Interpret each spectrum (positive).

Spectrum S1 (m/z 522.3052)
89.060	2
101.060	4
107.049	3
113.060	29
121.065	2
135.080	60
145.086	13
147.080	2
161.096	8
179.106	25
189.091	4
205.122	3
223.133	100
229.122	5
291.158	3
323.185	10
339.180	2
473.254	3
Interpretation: Likely formula C28H40O8 ([M+NH4]+, ion C28H44NO8+). Retention 4.7 min.
Assigned peaks: 101.060 C5H9O2+ | 113.060 C6H9O2+ | 135.080 C9H11O+ | 145.086 C7H13O3+ | 161.096 C11H13O+ | 179.106 C11H15O2+ | 189.091 C12H13O2+ | 223.133 C13H19O3+ | 229.122 C15H17O2+ | 323.185 C18H27O5+

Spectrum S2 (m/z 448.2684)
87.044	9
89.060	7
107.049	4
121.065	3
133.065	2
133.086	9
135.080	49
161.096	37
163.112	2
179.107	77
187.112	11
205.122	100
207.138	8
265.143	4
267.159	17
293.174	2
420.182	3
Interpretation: Ion formula probably C25H38NO6+. Retention 4.9 min.
Assigned peaks: 87.044 C4H7O2+ | 107.049 C7H7O+ | 135.080 C9H11O+ | 161.096 C11H13O+ | 179.107 C11H15O2+ | 187.112 C13H15O+ | 205.122 C13H17O2+ | 207.138 C13H19O2+ | 267.159 C15H23O4+

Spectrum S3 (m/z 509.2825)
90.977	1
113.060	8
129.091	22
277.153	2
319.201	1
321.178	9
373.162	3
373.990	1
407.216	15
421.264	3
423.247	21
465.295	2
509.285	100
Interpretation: Likely formula C24H42N2O8 ([M+Na]+, ion C24H42N2NaO8+). Retention 5.1 min.
Assigned peaks: 113.060 C6H9O2+ | 129.091 C7H13O2+ | 277.153 C13H22N2NaO3+ | 319.201 C18H27N2O3+ | 321.178 C15H26N2NaO4+ | 407.216 C19H32N2NaO6+ | 423.247 C20H36N2NaO6+ (loss of C4H6O2) | 465.295 C23H42N2NaO6+ (loss of CO2) | 509.285 C24H42N2NaO8+ (precursor)

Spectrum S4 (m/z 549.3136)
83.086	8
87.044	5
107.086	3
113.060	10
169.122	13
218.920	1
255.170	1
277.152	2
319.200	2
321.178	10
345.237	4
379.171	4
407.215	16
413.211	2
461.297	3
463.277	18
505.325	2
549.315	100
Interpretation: Likely formula C27H46N2O8 ([M+Na]+, ion C27H46N2NaO8+). Retention 5.5 min.
Assigned peaks: 83.086 C6H11+ | 87.044 C4H7O2+ | 107.086 C8H11+ | 113.060 C6H9O2+ | 169.122 C10H17O2+ | 255.170 C13H23N2O3+ | 277.152 C13H22N2NaO3+ | 319.200 C16H28N2NaO3+ | 321.178 C15H26N2NaO4+ | 379.171 C18H28NaO7+ | 407.215 C19H32N2NaO6+ | 463.277 C23H40N2NaO6+ (loss of C4H6O2) | 505.325 C26H46N2NaO6+ (loss of CO2) | 549.315 C27H46N2NaO8+ (precursor)

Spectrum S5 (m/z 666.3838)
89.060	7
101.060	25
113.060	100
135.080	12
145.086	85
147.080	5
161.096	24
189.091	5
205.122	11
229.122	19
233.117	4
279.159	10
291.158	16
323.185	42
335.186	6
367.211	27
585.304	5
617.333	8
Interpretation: Likely formula C35H52O11 ([M+NH4]+, ion C35H56NO11+). Retention 5.6 min.
Assigned peaks: 89.060 C4H9O2+ | 101.060 C5H9O2+ | 113.060 C6H9O2+ | 135.080 C9H11O+ | 145.086 C7H13O3+ | 147.080 C10H11O+ | 161.096 C11H13O+ | 189.091 C12H13O2+ | 205.122 C13H17O2+ | 229.122 C15H17O2+ | 233.117 C14H17O3+ | 279.159 C16H23O4+ | 291.158 C17H23O4+ | 323.185 C18H27O5+ | 335.186 C19H27O5+ | 367.211 C20H31O6+ | 585.304 C33H45O9+ (loss of C2H11NO2) | 617.333 C34H49O10+ (loss of CH7NO)

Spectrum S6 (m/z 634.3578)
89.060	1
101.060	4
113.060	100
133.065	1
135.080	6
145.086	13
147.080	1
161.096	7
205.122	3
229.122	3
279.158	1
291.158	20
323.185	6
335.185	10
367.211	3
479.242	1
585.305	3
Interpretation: Likely formula C34H48O10 ([M+NH4]+, ion C34H52NO10+). Retention 5.8 min.
Assigned peaks: 101.060 C5H9O2+ | 113.060 C6H9O2+ | 135.080 C9H11O+ | 145.086 C7H13O3+ | 161.096 C11H13O+ | 291.158 C17H23O4+ | 323.185 C18H27O5+ | 335.185 C19H27O5+

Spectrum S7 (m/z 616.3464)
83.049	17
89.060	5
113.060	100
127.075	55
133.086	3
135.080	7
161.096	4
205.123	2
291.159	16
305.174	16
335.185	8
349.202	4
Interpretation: Level 3: related to the [M+NH4]+ ion of a known compound, C=C(C)C(=O)OCCOCCOCCOc1ccc(C(C)(C)c2ccc(OCCOCCOCCOC(=O)C(=C)C)cc2)cc1, with -CH2O (-30.0106 Da). Formula C34H46O9, [M+NH4]+. The link is tentative. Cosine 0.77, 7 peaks. Retention 5.9 min.
Assigned peaks: 83.049 C5H7O+ | 113.060 C6H9O2+ | 127.075 C7H11O2+ | 135.080 C9H11O+ | 161.096 C11H13O+ | 205.123 C13H17O2+ | 291.159 C17H23O4+ | 305.174 C18H25O4+ | 335.185 C19H27O5+ | 349.202 C20H29O5+

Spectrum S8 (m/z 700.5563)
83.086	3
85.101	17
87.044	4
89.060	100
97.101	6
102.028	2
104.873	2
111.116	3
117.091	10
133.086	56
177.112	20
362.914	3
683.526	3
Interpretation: Likely formula C36H74O11 ([M+NH4]+, ion C36H78NO11+). Retention 6.9 min.
Assigned peaks: 85.101 C6H13+ | 87.044 C4H7O2+ | 89.060 C4H9O2+ | 97.101 C7H13+ | 117.091 C6H13O2+ | 133.086 C6H13O3+ | 177.112 C8H17O4+
Ranked candidates for C36H74O11 [M+NH4]+: 0.50 CCCCCCCCCCCCCCCCOCCOCCOCCOCCOCCOCCOCCOCCOCCOCCO | 0.50 not listed

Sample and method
Species: Homo sapiens
Acquired on: Q Exactive
Material: tooth powder
Clinical group: no disease reported
Method: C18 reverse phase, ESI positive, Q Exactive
Extract: methanol-water (1:1)
Title: phase2 1000 teeth
